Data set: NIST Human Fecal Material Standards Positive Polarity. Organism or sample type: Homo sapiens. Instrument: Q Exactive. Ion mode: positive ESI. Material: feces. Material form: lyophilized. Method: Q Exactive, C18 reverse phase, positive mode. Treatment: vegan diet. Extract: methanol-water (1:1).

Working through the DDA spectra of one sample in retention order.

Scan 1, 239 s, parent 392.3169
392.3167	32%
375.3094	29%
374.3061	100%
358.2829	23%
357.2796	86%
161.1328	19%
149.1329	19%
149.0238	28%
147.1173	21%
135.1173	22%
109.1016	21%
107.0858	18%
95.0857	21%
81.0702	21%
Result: Composition C24H42NO3+; not identified further. Class: Steroids and steroid derivatives. (p = 1.00).
Peaks: 81.0702 = C6H9+; 95.0857 = C7H11+; 107.0858 = C8H11+; 109.1016 = C8H13+; 135.1173 = C10H15+; 147.1173 = C11H15+; 149.0238 = C8H5O3+; 149.1329 = C11H17+; 161.1328 = C12H17+; 357.2796 = C24H37O2+ loss of H2O + NH3; 374.3061 = C24H40NO2+ loss of H2O; 392.3167 = precursor

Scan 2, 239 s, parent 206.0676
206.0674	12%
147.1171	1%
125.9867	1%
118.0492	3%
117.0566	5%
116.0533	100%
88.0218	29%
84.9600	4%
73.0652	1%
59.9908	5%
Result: C8H16NOS2+; most likely C8H15NOS2 as [M+H]+. No structure assigned. (p = 0.99).
Candidates for C8H15NOS2 [M+H]+, with the chance of each: oxiran-2-ylmethyl N,N-diethylcarbamodithioate, CCN(CC)C(=S)SCC1CO1 0.17; 2-oxopropyl N,N-diethylcarbamodithioate, CCN(CC)C(=S)SCC(C)=O 0.09; none of these 0.74
Peaks: 59.9908 = CH2NS+; 88.0218 = C3H6NS+; 116.0533 = C5H10NS+ loss of C3H6OS; 206.0674 = precursor

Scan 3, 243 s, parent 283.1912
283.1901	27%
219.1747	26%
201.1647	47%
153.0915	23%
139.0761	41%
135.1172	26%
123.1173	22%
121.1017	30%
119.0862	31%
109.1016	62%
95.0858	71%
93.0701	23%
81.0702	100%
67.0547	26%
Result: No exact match. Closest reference: Nephrosteranic acid, CCCCCCCCCCCC1OC(=O)C(C)C1C(=O)O ([M+H]+ 299.2217), shifted by -16.0313 (-CH4). Formula C16H26O4, [M+H]+. The scaffold is a hypothesis.
Peaks: 67.0547 = C5H7+; 81.0702 = C6H9+; 93.0701 = C7H9+; 95.0858 = C7H11+; 109.1016 = C8H13+; 119.0862 = C9H11+; 121.1017 = C9H13+; 123.1173 = C9H15+; 135.1172 = C10H15+; 201.1647 = C15H21+ loss of CH6O4; 219.1747 = C15H23O+ loss of CH2O2 + H2O; 283.1901 = precursor

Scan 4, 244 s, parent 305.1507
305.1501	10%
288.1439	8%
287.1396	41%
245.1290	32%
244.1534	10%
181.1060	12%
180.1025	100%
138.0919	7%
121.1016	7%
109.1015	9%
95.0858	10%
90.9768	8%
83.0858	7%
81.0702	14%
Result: C16H21N2O4+; most likely C16H20N2O4 as [M+H]+. No structure assigned. (p = 0.90).
Peaks: 81.0702 = C6H9+; 83.0858 = C6H11+; 95.0858 = C7H11+; 109.1015 = C8H13+; 121.1016 = C9H13+; 138.0919 = C8H12NO+; 180.1025 = C10H14NO2+; 245.1290 = C14H17N2O2+ loss of C2H4O2; 287.1396 = C16H19N2O3+ loss of H2O; 305.1501 = precursor

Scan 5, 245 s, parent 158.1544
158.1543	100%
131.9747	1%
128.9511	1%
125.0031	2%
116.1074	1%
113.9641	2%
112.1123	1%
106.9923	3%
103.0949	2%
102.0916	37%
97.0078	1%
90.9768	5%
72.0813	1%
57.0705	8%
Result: Composition C9H20NO+; not identified further. (p = 1.00).
Peaks: 57.0705 = C4H9+; 102.0916 = C5H12NO+ loss of C4H8; 158.1543 = precursor

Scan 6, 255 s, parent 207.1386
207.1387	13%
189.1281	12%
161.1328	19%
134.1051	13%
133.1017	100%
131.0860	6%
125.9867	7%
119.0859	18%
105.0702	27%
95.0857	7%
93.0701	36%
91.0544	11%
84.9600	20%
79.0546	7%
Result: Composition C13H19O2+; not identified further. (p = 1.00).
Peaks: 79.0546 = C6H7+; 91.0544 = C7H7+; 93.0701 = C7H9+; 95.0857 = C7H11+; 105.0702 = C8H9+; 119.0859 = C9H11+ loss of C4H8O2; 131.0860 = C10H11+ loss of C3H8O2; 133.1017 = C10H13+ loss of C3H6O2; 161.1328 = C12H17+ loss of CH2O2; 189.1281 = C13H17O+ loss of H2O; 207.1387 = precursor

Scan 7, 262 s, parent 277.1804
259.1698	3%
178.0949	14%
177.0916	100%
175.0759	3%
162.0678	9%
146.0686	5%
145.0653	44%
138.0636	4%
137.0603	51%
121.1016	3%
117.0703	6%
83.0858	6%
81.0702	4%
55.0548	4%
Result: Neutral formula C17H26O4 ([M+H-H2O]+); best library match 6-Gingerol, SMILES CCCCCC(O)CC(=O)CCc1ccc(O)c(OC)c1. (Benzenoids / Phenols).
Peaks: 55.0548 = C4H7+; 83.0858 = C6H11+; 117.0703 = C9H9+; 137.0603 = C8H9O2+; 145.0653 = C10H9O+; 175.0759 = C11H11O2+; 177.0916 = C11H13O2+; 259.1698 = C17H23O2+ loss of H2O

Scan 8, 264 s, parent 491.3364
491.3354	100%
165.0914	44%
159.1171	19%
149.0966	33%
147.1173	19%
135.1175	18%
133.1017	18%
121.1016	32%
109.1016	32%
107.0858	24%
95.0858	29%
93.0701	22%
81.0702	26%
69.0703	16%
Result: Composition C29H47O6+; not identified further. This ion alone may not settle the call. (p = 0.92).
Peaks: 69.0703 = C5H9+; 81.0702 = C6H9+; 93.0701 = C7H9+; 95.0858 = C7H11+; 107.0858 = C8H11+; 109.1016 = C8H13+; 121.1016 = C9H13+; 133.1017 = C10H13+; 135.1175 = C10H15+; 147.1173 = C11H15+; 149.0966 = C10H13O+; 159.1171 = C12H15+; 165.0914 = C10H13O2+; 491.3354 = precursor

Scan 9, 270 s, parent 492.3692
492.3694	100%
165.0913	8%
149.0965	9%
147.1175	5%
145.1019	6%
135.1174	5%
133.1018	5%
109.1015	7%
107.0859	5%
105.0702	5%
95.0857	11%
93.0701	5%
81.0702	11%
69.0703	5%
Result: Composition C29H50NO5+; not identified further. (p = 0.98).
Peaks: 69.0703 = C5H9+; 81.0702 = C6H9+; 93.0701 = C7H9+; 95.0857 = C7H11+; 105.0702 = C8H9+; 107.0859 = C8H11+; 109.1015 = C8H13+; 133.1018 = C10H13+; 135.1174 = C10H15+; 145.1019 = C11H13+; 147.1175 = C11H15+; 149.0965 = C10H13O+; 165.0913 = C10H13O2+; 492.3694 = precursor

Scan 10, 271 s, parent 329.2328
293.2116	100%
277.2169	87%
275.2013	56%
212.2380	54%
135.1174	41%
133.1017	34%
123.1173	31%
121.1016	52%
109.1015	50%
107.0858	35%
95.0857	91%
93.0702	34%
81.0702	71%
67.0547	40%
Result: Composition C18H33O5+; not identified further. Class: Fatty Acyls. (p = 1.00).
Peaks: 67.0547 = C5H7+; 81.0702 = C6H9+; 93.0702 = C7H9+; 95.0857 = C7H11+; 107.0858 = C8H11+; 109.1015 = C8H13+; 121.1016 = C9H13+; 123.1173 = C9H15+; 133.1017 = C10H13+; 135.1174 = C10H15+; 275.2013 = C18H27O2+ loss of 3 H2O; 293.2116 = C18H29O3+ loss of 2 H2O

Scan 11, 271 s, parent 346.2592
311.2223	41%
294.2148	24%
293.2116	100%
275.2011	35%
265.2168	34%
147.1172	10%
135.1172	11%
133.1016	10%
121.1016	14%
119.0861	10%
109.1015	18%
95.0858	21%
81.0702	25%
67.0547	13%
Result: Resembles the [M+NH4]+ spectrum of alprostadil (CCCCCC(O)C=CC1C(O)CC(=O)C1CCCCCCC(=O)O, m/z 372.2744); the precursor differs by -C2H2. So [M+NH4]+ of C18H32O5. The link is tentative.
Peaks: 67.0547 = C5H7+; 81.0702 = C6H9+; 95.0858 = C7H11+; 109.1015 = C8H13+; 119.0861 = C9H11+; 121.1016 = C9H13+; 133.1016 = C10H13+; 135.1172 = C10H15+; 147.1172 = C11H15+; 265.2168 = C17H29O2+ loss of CH7NO3; 275.2011 = C18H27O2+ loss of H9NO3; 293.2116 = C18H29O3+ loss of 2 H2O + NH3; 311.2223 = C18H31O4+ loss of H2O + NH3

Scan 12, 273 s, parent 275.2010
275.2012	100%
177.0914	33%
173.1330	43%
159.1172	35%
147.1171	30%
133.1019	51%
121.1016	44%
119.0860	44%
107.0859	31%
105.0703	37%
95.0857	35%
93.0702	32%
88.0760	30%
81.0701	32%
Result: Composition C18H27O2+; not identified further. (p = 1.00).
Peaks: 81.0701 = C6H9+; 93.0702 = C7H9+; 95.0857 = C7H11+; 105.0703 = C8H9+; 107.0859 = C8H11+; 119.0860 = C9H11+; 121.1016 = C9H13+; 133.1019 = C10H13+; 147.1171 = C11H15+; 159.1172 = C12H15+; 173.1330 = C13H17+; 177.0914 = C11H13O2+ loss of C7H14; 275.2012 = precursor

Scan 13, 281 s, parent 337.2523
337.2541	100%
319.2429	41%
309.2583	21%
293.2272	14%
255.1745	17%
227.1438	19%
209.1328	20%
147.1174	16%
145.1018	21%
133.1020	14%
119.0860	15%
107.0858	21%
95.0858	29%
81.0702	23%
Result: Composition C24H33O+; not identified further. (p = 1.00).
Peaks: 81.0702 = C6H9+; 95.0858 = C7H11+; 107.0858 = C8H11+; 119.0860 = C9H11+; 133.1020 = C10H13+; 145.1018 = C11H13+; 147.1174 = C11H15+; 209.1328 = C16H17+; 227.1438 = C16H19O+; 255.1745 = C18H23O+ loss of C6H10; 293.2272 = C22H29+ loss of C2H4O; 309.2583 = C23H33+ loss of CO; 319.2429 = C24H31+ loss of H2O; 337.2541 = precursor

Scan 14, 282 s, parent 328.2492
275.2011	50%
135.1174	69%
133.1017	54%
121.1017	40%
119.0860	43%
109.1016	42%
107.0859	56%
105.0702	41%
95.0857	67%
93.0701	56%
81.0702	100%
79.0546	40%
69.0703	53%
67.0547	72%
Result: Composition C18H34NO4+; not identified further. (p = 1.00).
Peaks: 67.0547 = C5H7+; 69.0703 = C5H9+; 79.0546 = C6H7+; 81.0702 = C6H9+; 93.0701 = C7H9+; 95.0857 = C7H11+; 105.0702 = C8H9+; 107.0859 = C8H11+; 109.1016 = C8H13+; 119.0860 = C9H11+; 121.1017 = C9H13+; 133.1017 = C10H13+; 135.1174 = C10H15+; 275.2011 = C18H27O2+ loss of 2 H2O + NH3

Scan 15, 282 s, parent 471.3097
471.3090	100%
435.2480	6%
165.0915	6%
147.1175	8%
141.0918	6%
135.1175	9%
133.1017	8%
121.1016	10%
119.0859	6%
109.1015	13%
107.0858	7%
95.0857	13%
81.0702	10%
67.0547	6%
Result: Best ion formula, uncertain: C27H44NaO5+. Class: Steroids and steroid derivatives. This ion alone may not settle the call. (p = 0.88).
Peaks: 67.0547 = C5H7+; 81.0702 = C6H9+; 95.0857 = C7H11+; 107.0858 = C8H11+; 109.1015 = C8H13+; 119.0859 = C9H11+; 121.1016 = C9H13+; 133.1017 = C10H13+; 135.1175 = C10H15+; 141.0918 = C8H13O2+; 147.1175 = C11H15+; 165.0915 = C10H13O2+; 471.3090 = precursor

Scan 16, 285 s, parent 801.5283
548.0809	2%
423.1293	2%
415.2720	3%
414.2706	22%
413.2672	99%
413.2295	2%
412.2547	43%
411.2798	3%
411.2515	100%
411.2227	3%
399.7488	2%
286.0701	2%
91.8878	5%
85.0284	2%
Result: No confident match or formula.

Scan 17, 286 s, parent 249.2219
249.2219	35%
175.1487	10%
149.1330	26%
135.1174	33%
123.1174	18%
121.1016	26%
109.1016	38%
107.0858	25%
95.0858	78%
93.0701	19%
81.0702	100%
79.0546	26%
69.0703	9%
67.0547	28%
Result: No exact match. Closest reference: FA 16:1 ([M+H-H2O]+ 237.2213), shifted by +12.0000 (+C). That gives C17H29O+. Treat the relationship as a lead only.
Peaks: 67.0547 = C5H7+; 69.0703 = C5H9+; 79.0546 = C6H7+; 81.0702 = C6H9+; 93.0701 = C7H9+; 95.0858 = C7H11+; 107.0858 = C8H11+; 109.1016 = C8H13+; 121.1016 = C9H13+; 123.1174 = C9H15+; 135.1174 = C10H15+; 149.1330 = C11H17+; 175.1487 = C13H19+ loss of C4H10O; 249.2219 = precursor

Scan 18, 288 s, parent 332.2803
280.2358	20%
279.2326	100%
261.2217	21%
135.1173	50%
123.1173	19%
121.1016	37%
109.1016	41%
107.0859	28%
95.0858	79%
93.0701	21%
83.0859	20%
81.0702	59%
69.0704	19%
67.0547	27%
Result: C18H38NO4+; most likely C18H34O4 as [M+NH4]+. No structure assigned. (p = 0.97).
Peaks: 67.0547 = C5H7+; 69.0704 = C5H9+; 81.0702 = C6H9+; 83.0859 = C6H11+; 93.0701 = C7H9+; 95.0858 = C7H11+; 107.0859 = C8H11+; 109.1016 = C8H13+; 121.1016 = C9H13+; 123.1173 = C9H15+; 135.1173 = C10H15+; 261.2217 = C18H29O+ loss of H9NO3; 279.2326 = C18H31O2+ loss of 2 H2O + NH3

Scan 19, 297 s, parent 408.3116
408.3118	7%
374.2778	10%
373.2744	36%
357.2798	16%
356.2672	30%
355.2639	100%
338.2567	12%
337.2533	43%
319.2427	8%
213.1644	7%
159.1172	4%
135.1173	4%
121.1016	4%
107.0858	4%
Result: Composition C24H42NO4+; not identified further. Class: Steroids and steroid derivatives. (p = 1.00).
Peaks: 121.1016 = C9H13+; 159.1172 = C12H15+; 213.1644 = C16H21+; 319.2427 = C24H31+ loss of H11NO4; 337.2533 = C24H33O+ loss of H9NO3; 355.2639 = C24H35O2+ loss of 2 H2O + NH3; 373.2744 = C24H37O3+ loss of H2O + NH3; 408.3118 = precursor

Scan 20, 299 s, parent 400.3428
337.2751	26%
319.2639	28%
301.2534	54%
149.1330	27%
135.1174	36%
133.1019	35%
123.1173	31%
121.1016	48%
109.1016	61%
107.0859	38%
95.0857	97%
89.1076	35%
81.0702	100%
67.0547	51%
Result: Composition C23H46NO4+; not identified further. (p = 0.98).
Peaks: 67.0547 = C5H7+; 81.0702 = C6H9+; 95.0857 = C7H11+; 107.0859 = C8H11+; 109.1016 = C8H13+; 121.1016 = C9H13+; 123.1173 = C9H15+; 133.1019 = C10H13+; 135.1174 = C10H15+; 149.1330 = C11H17+; 301.2534 = C21H33O+ loss of C2H13NO3; 319.2639 = C21H35O2+ loss of C2H11NO2; 337.2751 = C21H37O3+ loss of C2H9NO

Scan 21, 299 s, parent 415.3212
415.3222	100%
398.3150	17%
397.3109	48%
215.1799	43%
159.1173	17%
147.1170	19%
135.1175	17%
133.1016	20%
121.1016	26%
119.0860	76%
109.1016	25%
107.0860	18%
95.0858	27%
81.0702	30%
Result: Composition C27H43O3+; not identified further. (p = 1.00).
Peaks: 81.0702 = C6H9+; 95.0858 = C7H11+; 107.0860 = C8H11+; 109.1016 = C8H13+; 119.0860 = C9H11+; 121.1016 = C9H13+; 133.1016 = C10H13+; 135.1175 = C10H15+; 147.1170 = C11H15+; 159.1173 = C12H15+; 215.1799 = C16H23+; 397.3109 = C27H41O2+ loss of H2O; 415.3222 = precursor

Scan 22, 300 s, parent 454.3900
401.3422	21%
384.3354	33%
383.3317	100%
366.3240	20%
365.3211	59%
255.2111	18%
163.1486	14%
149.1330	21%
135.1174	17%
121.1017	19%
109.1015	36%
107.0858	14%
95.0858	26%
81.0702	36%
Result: C27H52NO4+; most likely C27H48O4 as [M+NH4]+. No structure assigned. Class: Steroids and steroid derivatives. (p = 0.97).
Peaks: 81.0702 = C6H9+; 95.0858 = C7H11+; 107.0858 = C8H11+; 109.1015 = C8H13+; 121.1017 = C9H13+; 135.1174 = C10H15+; 149.1330 = C11H17+; 163.1486 = C12H19+; 365.3211 = C27H41+ loss of H11NO4; 383.3317 = C27H43O+ loss of H9NO3; 401.3422 = C27H45O2+ loss of 2 H2O + NH3

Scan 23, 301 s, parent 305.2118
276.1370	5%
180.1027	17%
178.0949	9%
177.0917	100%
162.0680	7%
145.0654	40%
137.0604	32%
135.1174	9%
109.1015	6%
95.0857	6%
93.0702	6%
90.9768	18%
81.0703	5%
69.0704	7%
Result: Composition C19H29O3+; not identified further. (p = 1.00).
Peaks: 69.0704 = C5H9+; 81.0703 = C6H9+; 93.0702 = C7H9+; 95.0857 = C7H11+; 109.1015 = C8H13+; 135.1174 = C10H15+; 137.0604 = C8H9O2+; 145.0654 = C10H9O+; 177.0917 = C11H13O2+

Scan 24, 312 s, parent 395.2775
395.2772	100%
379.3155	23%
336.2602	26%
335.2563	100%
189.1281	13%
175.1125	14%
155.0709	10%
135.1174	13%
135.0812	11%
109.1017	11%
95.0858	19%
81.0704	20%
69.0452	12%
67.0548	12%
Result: C21H40NaO5+; most likely C21H40O5 as [M+Na]+. No structure assigned. (p = 0.92).
Peaks: 67.0548 = C5H7+; 81.0704 = C6H9+; 95.0858 = C7H11+; 109.1017 = C8H13+; 135.0812 = C9H11O+; 135.1174 = C10H15+; 155.0709 = C8H11O3+; 175.1125 = C12H15O+; 189.1281 = C13H17O+; 335.2563 = C19H36NaO3+ loss of C2H4O2; 395.2772 = precursor

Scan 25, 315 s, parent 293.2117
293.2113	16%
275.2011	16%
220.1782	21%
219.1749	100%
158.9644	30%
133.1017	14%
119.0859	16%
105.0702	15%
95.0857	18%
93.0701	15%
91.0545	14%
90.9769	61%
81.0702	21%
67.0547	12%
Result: Composition C18H29O3+; not identified further. (p = 0.99).
Peaks: 67.0547 = C5H7+; 81.0702 = C6H9+; 91.0545 = C7H7+; 93.0701 = C7H9+; 95.0857 = C7H11+; 105.0702 = C8H9+; 119.0859 = C9H11+; 133.1017 = C10H13+; 219.1749 = C15H23O+ loss of C3H6O2; 275.2011 = C18H27O2+ loss of H2O; 293.2113 = precursor

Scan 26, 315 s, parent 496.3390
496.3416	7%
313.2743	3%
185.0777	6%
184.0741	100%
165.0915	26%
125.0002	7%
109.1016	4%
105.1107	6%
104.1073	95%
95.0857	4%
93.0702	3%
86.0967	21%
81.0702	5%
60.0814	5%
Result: Composition C24H51NO7P+; not identified further. Class: Glycerophospholipids. (p = 1.00).
Peaks: 60.0814 = C3H10N+; 81.0702 = C6H9+; 86.0967 = C5H12N+; 104.1073 = C5H14NO+; 125.0002 = C2H6O4P+; 165.0915 = C10H13O2+; 184.0741 = C5H15NO4P+; 496.3416 = precursor

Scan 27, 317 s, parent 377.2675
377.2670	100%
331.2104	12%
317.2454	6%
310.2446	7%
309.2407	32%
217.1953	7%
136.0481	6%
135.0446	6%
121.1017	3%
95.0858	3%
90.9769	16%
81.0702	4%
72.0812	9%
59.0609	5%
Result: Composition C21H38NaO4+; not identified further. This ion alone may not settle the call. (p = 0.95).
Peaks: 81.0702 = C6H9+; 95.0858 = C7H11+; 121.1017 = C9H13+; 135.0446 = C8H7O2+; 217.1953 = C16H25+; 309.2407 = C17H34NaO3+ loss of C4H4O; 317.2454 = C19H34NaO2+ loss of C2H4O2; 377.2670 = precursor

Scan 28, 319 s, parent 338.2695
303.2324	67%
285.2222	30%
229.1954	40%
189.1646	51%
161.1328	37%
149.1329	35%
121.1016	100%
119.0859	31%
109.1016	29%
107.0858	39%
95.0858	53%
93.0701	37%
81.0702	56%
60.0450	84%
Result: Composition C20H36NO3+; not identified further. (p = 1.00).
Peaks: 81.0702 = C6H9+; 93.0701 = C7H9+; 95.0858 = C7H11+; 107.0858 = C8H11+; 109.1016 = C8H13+; 119.0859 = C9H11+; 121.1016 = C9H13+; 149.1329 = C11H17+; 161.1328 = C12H17+; 189.1646 = C14H21+; 229.1954 = C17H25+; 285.2222 = C20H29O+ loss of 2 H2O + NH3; 303.2324 = C20H31O2+ loss of H2O + NH3

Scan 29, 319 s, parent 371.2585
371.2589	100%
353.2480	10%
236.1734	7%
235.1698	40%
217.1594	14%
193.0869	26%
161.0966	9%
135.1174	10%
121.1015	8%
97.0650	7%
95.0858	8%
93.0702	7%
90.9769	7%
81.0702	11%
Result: [M+H]+ of C24H34O3; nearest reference CC(CCC(=O)O)C1CCC2C3=CC=C4CC(=O)CCC4(C)C3CCC21C, or a close isomer.
Peaks: 95.0858 = C7H11+; 97.0650 = C6H9O+; 121.1015 = C9H13+; 135.1174 = C10H15+; 161.0966 = C11H13O+; 217.1594 = C15H21O+; 235.1698 = C15H23O2+; 353.2480 = C24H33O2+ loss of H2O; 371.2589 = precursor

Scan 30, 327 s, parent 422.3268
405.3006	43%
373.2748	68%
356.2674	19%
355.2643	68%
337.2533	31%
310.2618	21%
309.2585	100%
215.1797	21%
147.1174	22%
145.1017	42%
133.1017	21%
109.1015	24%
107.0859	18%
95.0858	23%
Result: Composition C25H44NO4+; not identified further. Class: Steroids and steroid derivatives. (p = 1.00).
Peaks: 95.0858 = C7H11+; 107.0859 = C8H11+; 109.1015 = C8H13+; 133.1017 = C10H13+; 145.1017 = C11H13+; 147.1174 = C11H15+; 215.1797 = C16H23+; 309.2585 = C23H33+; 337.2533 = C24H33O+ loss of CH11NO3; 355.2643 = C24H35O2+ loss of CH9NO2; 373.2748 = C24H37O3+ loss of CH7NO; 405.3006 = C25H41O4+ loss of NH3
